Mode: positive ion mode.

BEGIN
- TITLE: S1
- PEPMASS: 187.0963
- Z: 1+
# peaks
55.0183	12
67.0545	27
79.0544	151 <C6H7+>
81.0700	256 <C6H9+>
84.9598	28
95.0855	399 <C7H11+>
105.0699	134 <C8H9+>
107.0858	11
123.0804	1000 <C8H11O+>
133.0651	17
141.0910	146 <C8H13O2+>
146.0712	13
151.0753	221 <C9H11O2+>
164.8732	12
169.0862	79 <C9H13O3+>
176.8458	13
177.0183	20
179.8391	14
187.0955	61 <C9H15O4+ (precursor)>
END
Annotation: Ion C9H15O4+, likely [M+H]+ of C9H14O4; structure open. (p = 0.89). Elutes at 309 s.

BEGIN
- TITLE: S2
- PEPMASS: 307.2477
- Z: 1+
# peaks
57.0703	211 <C4H9+>
71.0857	292 <C5H11+>
87.0439	10
89.0597	1000 <C4H9O2+>
107.0702	93 <C4H11O3+>
133.0857	382 <C6H13O3+>
151.0963	68 <C6H15O4+>
177.1118	53 <C8H17O4+>
195.1224	313 <C8H19O5+>
END
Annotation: Composition C16H35O5+; not identified further. Likely class: Organooxygen compounds. (p = 1.00). Elutes at 324 s.

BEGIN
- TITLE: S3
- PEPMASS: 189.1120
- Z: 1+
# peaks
55.0183	21
55.0547	255 <C4H7+>
67.0545	100 <C5H7+>
69.0338	76 <C4H5O+>
69.0702	51 <C5H9+>
79.0544	56 <C6H7+>
81.0700	77 <C6H9+>
83.0492	31
83.0856	317 <C6H11+>
85.0649	12
91.0544	11
93.0701	41 <C7H9+>
97.1012	1000 <C7H13+>
101.0959	11
107.0855	213 <C8H11+>
111.0804	29
125.0960	919 <C8H13O+>
135.0802	58 <C9H11O+>
143.1068	34
153.0906	52 <C9H13O2+>
171.1017	57 <C9H15O3+>
189.1120	332 <C9H17O4+ (precursor)>
END
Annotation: Composition C9H17O4+; not identified further. Likely class: Fatty Acyls. (p = 1.00). Elutes at 329 s.

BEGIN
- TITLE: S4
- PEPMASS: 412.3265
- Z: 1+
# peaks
57.0703	137 <C4H9+>
69.0700	16
71.0858	251 <C5H11+>
73.0651	17
87.0439	21
89.0597	1000 <C4H9O2+>
107.0700	36
108.0050	11
113.1326	28
133.0858	539 <C6H13O3+>
156.9389	11
177.1120	144 <C8H17O4+>
195.1229	40
239.1486	33
281.9072	13
283.1751	302 <C12H27O7+>
283.9098	13
329.9551	12
395.3018	81
END
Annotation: Ion C20H46NO7+, likely [M+NH4]+ of C20H42O7; structure open. Likely class: Organooxygen compounds. (p = 0.98). Elutes at 330 s.
Chance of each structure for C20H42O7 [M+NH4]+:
CCCCCCCCOCCOCCOCCOCCOCCOCCO: 47%
CCCCC(CC)COCCOCCOCCOCCOCCOCCO: 4%
none of these: 49%

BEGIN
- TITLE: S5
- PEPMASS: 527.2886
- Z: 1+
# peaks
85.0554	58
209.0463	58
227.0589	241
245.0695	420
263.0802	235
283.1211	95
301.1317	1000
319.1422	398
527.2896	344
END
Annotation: Unknown. Elutes at 331 s.

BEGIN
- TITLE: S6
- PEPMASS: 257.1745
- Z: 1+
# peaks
55.0185	15
57.0703	24
67.0546	44 <C5H7+>
83.0853	26
91.0542	122 <C7H7+>
93.0698	87 <C7H9+>
95.0856	148 <C7H11+>
101.0233	106 <C4H5O3+>
109.1011	124 <C8H13+>
119.0855	903 <C9H11+>
123.0802	17
129.0696	16
137.0960	1000 <C9H13O+>
140.0678	18
147.0804	167
155.0958	13
155.1060	73 <C9H15O2+>
165.0909	459
183.1017	158 <C10H15O3+>
201.1120	581 <C10H17O4+>
239.1631	23
240.0969	104
END
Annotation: Ion C14H25O4+, likely [M+H]+ of C14H24O4; structure open. (p = 0.99). Elutes at 331 s.

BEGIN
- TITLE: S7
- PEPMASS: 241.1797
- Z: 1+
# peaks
55.0547	281 <C4H7+>
57.0704	252 <C4H9+>
67.0545	209 <C5H7+>
69.0338	122 <C4H5O+>
69.0701	625 <C5H9+>
71.0858	194 <C5H11+>
79.0544	181 <C6H7+>
81.0700	337 <C6H9+>
83.0491	176 <C5H7O+>
83.0856	261 <C6H11+>
85.1012	96 <C6H13+>
87.0441	331
93.0700	252 <C7H9+>
95.0855	507 <C7H11+>
97.0646	184 <C6H9O+>
97.1013	287 <C7H13+>
101.0596	101 <C5H9O2+>
107.0855	256 <C8H11+>
109.1010	227 <C8H13+>
111.1167	117 <C8H15+>
115.0391	133
121.1012	479 <C9H13+>
125.0959	108 <C8H13O+>
135.1166	297 <C10H15+>
177.1637	384 <C13H21+>
195.1743	480 <C13H23O+>
213.1848	1000
241.1792	272 <C14H25O3+ (precursor)>
END
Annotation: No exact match. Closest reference: FA 13:1;O2 ([M+H-H2O]+ 227.1642), shifted by +14.0157 (+CH2). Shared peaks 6, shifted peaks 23. That gives C14H25O3+. Suggests one more CH2 (methylated form or homolog). The formula is firmer than the structure. Elutes at 343 s.

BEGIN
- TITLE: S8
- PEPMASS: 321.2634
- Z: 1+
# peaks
53.0368	51
57.0703	255 <C4H9+>
69.0703	67 <C5H9+>
71.0858	494 <C5H11+>
85.1013	380 <C6H13+>
87.0447	64 <C4H7O2+>
89.0597	1000
102.0649	59
107.0700	79 <C4H11O3+>
133.0860	411
151.0968	78 <C6H15O4+>
177.1122	73
195.1227	144 <C8H19O5+>
225.1029	60
226.1578	62
304.2308	64
END
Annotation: Ion C17H37O5+, likely [M+H]+ of C17H36O5; structure open. (p = 0.97). Elutes at 348 s.
Chance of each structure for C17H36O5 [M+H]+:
2-[2-[2-(2-nonoxyethoxy)ethoxy]ethoxy]ethanol, CCCCCCCCCOCCOCCOCCOCCO: 30%
2-[2-[2-[2-(7-methyloctoxy)ethoxy]ethoxy]ethoxy]ethanol, CC(C)CCCCCCOCCOCCOCCOCCO: 4%
none of these: 66%

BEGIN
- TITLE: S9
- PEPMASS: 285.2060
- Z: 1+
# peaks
55.0547	188 <C4H7+>
57.0703	46 <C4H9+>
57.9335	35
67.0546	108 <C5H7+>
79.0543	81 <C6H7+>
81.0700	112 <C6H9+>
83.0854	295 <C6H11+>
83.8966	39
85.0647	33
91.0546	45 <C7H7+>
93.0698	56 <C7H9+>
97.1011	616 <C7H13+>
107.0853	260 <C8H11+>
109.1010	57 <C8H13+>
111.0805	68 <C7H11O+>
125.0961	1000 <C8H13O+>
135.0802	161 <C9H11O+>
143.1066	167 <C8H15O2+>
153.0910	112 <C9H13O2+>
157.1018	43
171.1012	187 <C9H15O3+>
175.0960	38
189.1121	747 <C9H17O4+>
193.1222	76
204.1945	38
245.1747	70 <C13H25O4+>
285.2055	585 <C16H29O4+ (precursor)>
END
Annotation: Composition C16H29O4+; not identified further. (p = 1.00). Elutes at 349 s.

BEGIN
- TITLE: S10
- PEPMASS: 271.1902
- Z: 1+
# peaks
67.0545	53 <C5H7+>
79.0545	17
81.0700	59 <C6H9+>
83.0494	15
83.0855	15
91.0542	151 <C7H7+>
93.0699	36
95.0495	18
97.0649	15
105.0699	92 <C8H9+>
107.0855	70 <C8H11+>
109.0654	16
109.1011	216 <C8H13+>
113.0594	23
119.0853	37
123.1170	38
133.1011	936 <C10H13+>
143.0853	46 <C11H11+>
151.1117	516 <C10H15O+>
161.0960	213
169.1218	27
179.1064	173
197.1169	114 <C11H17O3+>
203.1989	16
215.1278	1000 <C11H19O4+>
253.1810	19
254.1126	40
271.1924	15 <C15H27O4+ (precursor)>
END
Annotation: Ion C15H27O4+, likely [M+H]+ of C15H26O4; structure open. (p = 0.96). Elutes at 354 s.

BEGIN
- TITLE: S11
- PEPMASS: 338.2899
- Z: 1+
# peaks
57.0704	139 <C4H9+>
58.9514	13
69.0701	29
71.0858	320 <C5H11+>
73.0650	40 <C4H9O+>
85.1012	197 <C6H13+>
89.0597	1000
107.0701	79 <C4H11O3+>
133.0859	367
151.0968	43 <C6H15O4+>
171.1753	23
177.1129	83
195.1224	274 <C8H19O5+>
215.2005	39
259.2272	17
298.0008	15
321.2632	304 <C17H37O5+>
END
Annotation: Ion C17H40NO5+, likely [M+NH4]+ of C17H36O5; structure open. Likely class: Organooxygen compounds. (p = 0.99). Elutes at 355 s.
Chance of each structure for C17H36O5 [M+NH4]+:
2-[2-[2-(2-nonoxyethoxy)ethoxy]ethoxy]ethanol, CCCCCCCCCOCCOCCOCCOCCO: 29%
2-[2-[2-[2-(7-methyloctoxy)ethoxy]ethoxy]ethoxy]ethanol, CC(C)CCCCCCOCCOCCOCCOCCO: 18%
2-[2-[2-[2-(6-methyloctoxy)ethoxy]ethoxy]ethoxy]ethanol, CCC(C)CCCCCOCCOCCOCCOCCO: 9%
none of these: 44%

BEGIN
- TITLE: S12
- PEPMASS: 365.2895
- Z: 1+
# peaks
57.0704	173 <C4H9+>
69.0702	32 <C5H9+>
71.0858	376 <C5H11+>
73.0651	45 <C4H9O+>
83.0857	15 <C6H11+>
85.1012	245 <C6H13+>
87.0442	14 <C4H7O2+>
89.0597	1000 <C4H9O2+>
107.0702	29
117.0907	17 <C6H13O2+>
127.1481	24 <C9H19+>
133.0858	387 <C6H13O3+>
151.0964	21 <C6H15O4+>
171.1743	16
177.1118	46 <C8H17O4+>
195.1223	19 <C8H19O5+>
215.2011	15
239.1488	60 <C10H23O6+>
365.2898	15 <C19H41O6+ (precursor)>
END
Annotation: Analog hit: Laureth-5 | CCCCCCCCCCCCOCCOCCOCCOCCOCCO | [M+H]+ | delta -42.0470 | -C3H6. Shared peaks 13, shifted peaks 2. Formula C19H40O6, [M+H]+. Most simply C3H6 fewer (shorter chain), position undetermined. The link is tentative. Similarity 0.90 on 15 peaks. Elutes at 355 s.

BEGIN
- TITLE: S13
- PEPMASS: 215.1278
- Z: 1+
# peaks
57.0702	38
67.0545	106 <C5H7+>
69.0702	28
71.0493	19
71.0858	80 <C5H11+>
81.0701	64 <C6H9+>
83.0493	19
84.9595	35
85.0648	24
89.0597	62 <C4H9O2+>
91.0542	221 <C7H7+>
93.0697	38
105.0699	96 <C8H9+>
107.0854	96 <C8H11+>
109.1012	242 <C8H13+>
117.0700	25
119.0855	54 <C9H11+>
123.1165	61 <C9H15+>
133.1011	1000 <C10H13+>
137.0963	33
143.0852	53 <C11H11+>
151.1117	462 <C10H15O+>
161.0959	173 <C11H13O+>
169.1223	39
176.9371	18
179.1068	103 <C11H15O2+>
197.1172	48 <C11H17O3+>
215.1277	802 <C11H19O4+ (precursor)>
END
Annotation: Composition C11H19O4+; not identified further. (p = 1.00) Possibly an in-source product of S10. Elutes at 356 s.

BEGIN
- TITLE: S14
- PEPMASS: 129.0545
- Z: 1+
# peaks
55.0547	1000 <C4H7+>
59.0496	215 <C3H7O+>
83.0492	391 <C5H7O+>
101.0597	295 <C5H9O2+>
111.0440	81 <C6H7O2+>
129.0545	17 <C6H9O3+ (precursor)>
END
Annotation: Composition C6H9O3+; not identified further. Likely class: Lactones. (p = 1.00). Elutes at 361 s.

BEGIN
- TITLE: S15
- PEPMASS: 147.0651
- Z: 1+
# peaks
55.0547	394 <C4H7+>
59.0496	73 <C3H7O+>
83.0492	273 <C5H7O+>
101.0597	1000 <C5H9O2+>
111.0440	403 <C6H7O2+>
123.9643	36
124.0148	40
129.0545	217 <C6H9O3+>
147.0650	50 <C6H11O4+ (precursor)>
END
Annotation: adipic acid, C6H10O4, [M+H]+, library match (level 2). SMILES O=C(O)CCCCC(=O)O A positional isomer or stereoisomer could give the same spectrum. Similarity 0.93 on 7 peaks. Elutes at 361 s.

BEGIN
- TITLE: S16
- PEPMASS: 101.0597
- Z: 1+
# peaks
53.0391	11
55.0547	1000 <C4H7+>
59.0496	306 <C3H7O+>
83.0492	161 <C5H7O+>
101.0596	287 <C5H9O2+ (precursor)>
END
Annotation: Composition C5H9O2+; not identified further. May be an in-source fragment. (p = 1.00). Elutes at 361 s.

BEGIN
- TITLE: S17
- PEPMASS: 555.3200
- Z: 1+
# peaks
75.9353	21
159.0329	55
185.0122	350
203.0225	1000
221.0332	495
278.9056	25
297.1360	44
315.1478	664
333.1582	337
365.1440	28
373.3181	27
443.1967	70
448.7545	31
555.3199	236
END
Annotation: No annotation. Elutes at 362 s.

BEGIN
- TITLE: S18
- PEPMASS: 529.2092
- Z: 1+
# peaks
73.9709	23
89.0597	44
96.9612	25
105.0336	61 <C7H5O+ benzoyl>
115.1084	26
117.0698	78 <C9H9+>
120.0746	25
122.0598	33 <C7H8NO+ (piece *NC(=O)c1ccccc1)>
177.1114	26
229.9802	28
238.1233	201 <C16H16NO+ (piece *CC(Cc1ccccc1)NC(=O)c1ccccc1)>
260.1037	133 <C16H15NNaO+>
292.0608	54
292.0941	1000 <C16H15NNaO3+>
504.8694	31
529.2087	159 <C32H30N2NaO4+ (precursor)>
END
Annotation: Level 2: Asperphenamate | C32H30N2O4 | [M+Na]+ | O=C(NC(COC(=O)C(Cc1ccccc1)NC(=O)c1ccccc1)Cc1ccccc1)c1ccccc1. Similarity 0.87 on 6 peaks. Elutes at 377 s.

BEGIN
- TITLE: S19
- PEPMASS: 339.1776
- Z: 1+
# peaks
77.9293	18
211.0939	169 <C9H16NaO4+>
244.7982	20
261.7706	19
282.0290	22
297.1303	159 <C13H22NaO6+>
339.1776	1000 <C16H28NaO6+ (precursor)>
END
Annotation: Composition C16H28NaO6+; not identified further. (p = 0.92). Elutes at 377 s.

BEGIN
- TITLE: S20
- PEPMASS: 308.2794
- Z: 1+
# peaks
57.0703	215 <C4H9+>
65.9315	48
70.0181	43
71.0859	263 <C5H11+>
78.9354	44
78.9573	45
85.1011	250 <C6H13+>
89.0598	1000
105.8714	53
107.0705	63 <C4H11O3+>
133.0856	243
151.0965	508 <C6H15O4+>
152.9958	46
214.0272	59
218.9727	48
291.2526	141 <C16H35O4+>
END
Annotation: Ion C16H38NO4+, likely [M+NH4]+ of C16H34O4; structure open. Likely class: Organooxygen compounds. (p = 0.96). Elutes at 379 s.
Chance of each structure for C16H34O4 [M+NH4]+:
2-[2-(2-decoxyethoxy)ethoxy]ethanol, CCCCCCCCCCOCCOCCOCCO: 49%
2-[2-[2-(8-methylnonoxy)ethoxy]ethoxy]ethanol, CC(C)CCCCCCCOCCOCCOCCO: 14%
2-[2-[2-(3-methylnonoxy)ethoxy]ethoxy]ethanol, CCCCCCC(C)CCOCCOCCOCCO: 6%
2-[2-[2-(7-methylnonoxy)ethoxy]ethoxy]ethanol, CCC(C)CCCCCCOCCOCCOCCO: 4%
none of these: 27%

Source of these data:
Source given for the study: environmental samples
Acquired on: Q Exactive
Study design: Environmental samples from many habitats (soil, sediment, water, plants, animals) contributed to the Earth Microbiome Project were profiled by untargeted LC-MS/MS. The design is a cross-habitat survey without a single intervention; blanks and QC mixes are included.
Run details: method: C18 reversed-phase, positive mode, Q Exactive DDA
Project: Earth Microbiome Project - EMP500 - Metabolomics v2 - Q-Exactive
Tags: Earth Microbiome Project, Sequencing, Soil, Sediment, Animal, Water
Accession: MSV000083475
